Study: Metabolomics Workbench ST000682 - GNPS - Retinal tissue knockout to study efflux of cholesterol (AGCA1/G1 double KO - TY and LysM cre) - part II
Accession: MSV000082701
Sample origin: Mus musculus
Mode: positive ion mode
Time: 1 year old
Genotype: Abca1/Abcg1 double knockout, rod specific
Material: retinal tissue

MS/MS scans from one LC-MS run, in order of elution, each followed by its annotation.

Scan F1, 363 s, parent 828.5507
828.5507 (100, precursor), 825.9103 (1), 809.5814 (8), 769.4781 (19, C43H71NaO8P+ (C3H9N lost)), 645.4850 (16), 623.5040 (2), 184.0734 (1), 146.9816 (1)
Result: C46H80NNaO8P+; most likely C46H80NO8P as [M+Na]+. No structure assigned. Likely class: Glycerophospholipids.

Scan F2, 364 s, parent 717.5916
717.5892 (100, precursor), 715.3066 (7), 699.5798 (16, C40H80N2O5P+ (H2O lost)), 640.5060 (1), 516.5137 (2), 186.2324 (2), 185.1681 (4), 185.0649 (6), 184.9655 (4), 184.8565 (6), 184.0731 (64, C5H15NO4P+), 125.0000 (6, C2H6O4P+), 86.0975 (2)
Result: sphingomyelin; SM 35:1;O2; C40H81N2O6P; [M+H]+. Sum composition; the individual chains are not resolved.

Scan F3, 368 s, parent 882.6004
882.6000 (100, precursor), 879.7870 (1), 830.5582 (2), 829.5572 (2, C52H78O6P+ (2 H2O + NH3 lost)), 820.5480 (18), 782.5657 (13), 761.4628 (1), 697.5143 (3), 646.4936 (1), 385.2724 (3), 184.0724 (21, C5H15NO4P+)
Result: PC 44:10, C52H84NO8P, [M+H]+; phosphatidylcholine by its class-specific fragments.

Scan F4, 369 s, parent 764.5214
764.5208 (46, precursor), 762.0882 (5), 761.5818 (4), 625.7230 (9), 625.5129 (11), 625.3245 (17), 625.1512 (8), 624.9756 (2), 624.9415 (13), 624.7630 (3), 624.5552 (15), 623.5007 (100), 621.5196 (8, C42H69O3+), 454.2920 (4), 436.2816 (3), 385.2735 (7, C25H37O3+), 354.2781 (9), 313.2726 (10, C19H37O3+), 282.2783 (3), 239.2356 (5, C16H31O+), 131.0846 (3)
Result: PE 38:6, C43H74NO8P, [M+H]+; phosphatidylethanolamine by its class-specific fragments.

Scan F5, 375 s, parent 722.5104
722.5128 (100, precursor), 720.2152 (1), 704.5001 (2, C41H71NO6P+ (H2O lost)), 703.5760 (6), 581.4938 (17, C39H65O3+), 482.2672 (4, C25H41NO6P+), 438.2997 (1), 364.2614 (26), 359.2583 (45, C23H35O3+), 279.2672 (2, C19H35O+), 266.2832 (2, C18H36N+), 201.1637 (1), 184.0731 (3, C5H15NO4P+)
Result: Composition C41H73NO7P+; not identified further.

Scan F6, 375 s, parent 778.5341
774.5461 (97), 722.5120 (100, C41H73NO7P+ (C3H4O lost)), 720.5580 (31), 716.5587 (10), 637.5105 (4), 633.5206 (64), 623.5006 (43), 581.4927 (14), 579.5407 (2), 364.2613 (11), 359.2603 (19), 184.0730 (91, C5H15NO4P+)
Result: [M+H]+ of PC 36:6, C44H76NO8P (rule-based lipid annotation).

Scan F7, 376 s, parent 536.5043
536.5034 (19, precursor), 518.4926 (100, C34H64NO2+ (H2O lost)), 500.4815 (10, C34H62NO+ (2 H2O lost)), 488.4822 (3), 280.2631 (10, C18H34NO+), 262.2526 (74, C18H32N+), 250.2528 (6, C17H32N+)
Result: C34H66NO3+; most likely C34H65NO3 as [M+H]+. No structure assigned. Likely class: Sphingolipids.

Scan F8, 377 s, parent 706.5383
706.5381 (48, precursor), 692.5591 (100), 577.5234 (5), 536.5065 (8), 518.4929 (65, C34H64NO2+), 500.4842 (6), 280.2629 (5, C18H34NO+), 262.2511 (38, C18H32N+), 250.2535 (3), 184.0727 (59, C5H15NO4P+)
Result: phosphatidylcholine; PC 30:0; C38H76NO8P; [M+H]+. Sum composition; the individual chains are not resolved.

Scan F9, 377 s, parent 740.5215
740.5214 (64, precursor), 738.1671 (2), 706.5418 (3), 692.5590 (3), 601.1038 (2), 599.5013 (100, C39H67O4+), 597.5952 (3), 330.2791 (3), 313.2735 (22, C19H37O3+), 203.1791 (3)
Result: Level 3: PE 36:4 | C41H74NO8P | [M+H]+. Only the total of carbons and double bonds is known.

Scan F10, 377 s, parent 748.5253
746.1548 (6), 743.5306 (3), 730.5206 (6, C43H73NO6P+ (H2O lost)), 607.5081 (58, C41H67O3+), 599.5021 (3), 484.2804 (11, C25H43NO6P+), 482.2675 (4, C25H41NO6P+), 390.2761 (31, C20H41NO4P+), 388.2601 (59, C20H39NO4P+), 361.2733 (88, C23H37O3+), 359.2568 (51, C23H35O3+), 269.2273 (3), 203.1795 (4), 186.0770 (6), 185.0758 (21), 184.0730 (100, C5H15NO4P+)
Result: Composition C43H75NO7P+; not identified further. Likely class: Glycerophospholipids.

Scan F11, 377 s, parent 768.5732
768.5717 (28, precursor), 751.5477 (25, C40H80O10P+ (NH3 lost)), 748.5508 (12), 581.1094 (5), 579.5327 (100, C37H71O4+), 577.6918 (3), 327.2892 (6, C20H39O3+), 253.2517 (3)
Result: Lipid: PG 34:0 (C40H79O10P, [M+NH4]+). Only the total of carbons and double bonds is known.

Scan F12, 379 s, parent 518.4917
518.4919 (100, precursor), 500.5011 (3), 500.4803 (5, C34H62NO+ (H2O lost)), 500.4687 (2), 488.4680 (2), 381.3041 (3), 280.2632 (11, C18H34NO+), 262.2528 (83, C18H32N+), 250.2511 (6, C17H32N+), 159.0636 (5)
Result: C34H64NO2+; most likely C34H65NO3 as [M+H-H2O]+. No structure assigned.

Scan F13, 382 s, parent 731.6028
731.6054 (100, precursor), 729.2766 (5), 713.5969 (10, C41H82N2O5P+ (H2O lost)), 580.5405 (2), 185.1685 (2), 185.0660 (1), 184.9622 (3), 184.8570 (3), 184.0734 (52, C5H15NO4P+), 125.0005 (3, C2H6O4P+), 86.0979 (1)
Result: SM 36:1;O2, C41H83N2O6P, [M+H]+; sphingomyelin by its class-specific fragments. Only the total of carbons and double bonds is known.

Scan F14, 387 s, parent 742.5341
736.5770 (61), 734.5704 (3), 601.5189 (100, C39H69O4+), 186.0778 (8), 185.0764 (18), 184.0735 (89, C5H15NO4P+), 125.0009 (2)
Result: Composition C41H77NO8P+; not identified further. Likely class: Glycerophospholipids.

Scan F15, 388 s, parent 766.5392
753.5851 (7), 748.5243 (6, C43H75NO7P+ (H2O lost)), 625.5179 (100, C41H69O4+), 607.5078 (2), 385.2746 (9, C25H37O3+), 364.2624 (2), 339.2894 (10, C21H39O3+), 184.0731 (29, C5H15NO4P+)
Result: Composition C43H77NO8P+; not identified further.

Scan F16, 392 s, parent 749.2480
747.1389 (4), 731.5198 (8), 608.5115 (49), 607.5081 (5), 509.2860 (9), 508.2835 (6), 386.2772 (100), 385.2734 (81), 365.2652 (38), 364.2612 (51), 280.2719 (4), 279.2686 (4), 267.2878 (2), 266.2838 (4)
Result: Unassigned.

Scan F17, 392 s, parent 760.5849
760.5824 (100, precursor), 758.1643 (10), 577.5182 (2, C37H69O4+), 522.3555 (2, C26H53NO7P+), 504.3447 (2, C26H51NO6P+), 496.3396 (3, C24H51NO7P+), 478.3281 (1), 186.1736 (1), 185.1683 (2), 185.0640 (4), 184.9676 (1), 184.8750 (1), 184.8557 (3), 184.0730 (37, C5H15NO4P+), 125.0000 (4, C2H6O4P+), 86.0975 (2)
Result: Level 3: PC 34:1 | C42H82NO8P | [M+H]+. Sum composition; the individual chains are not resolved.

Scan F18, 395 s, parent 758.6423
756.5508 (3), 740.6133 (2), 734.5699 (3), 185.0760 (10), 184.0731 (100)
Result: Unassigned.
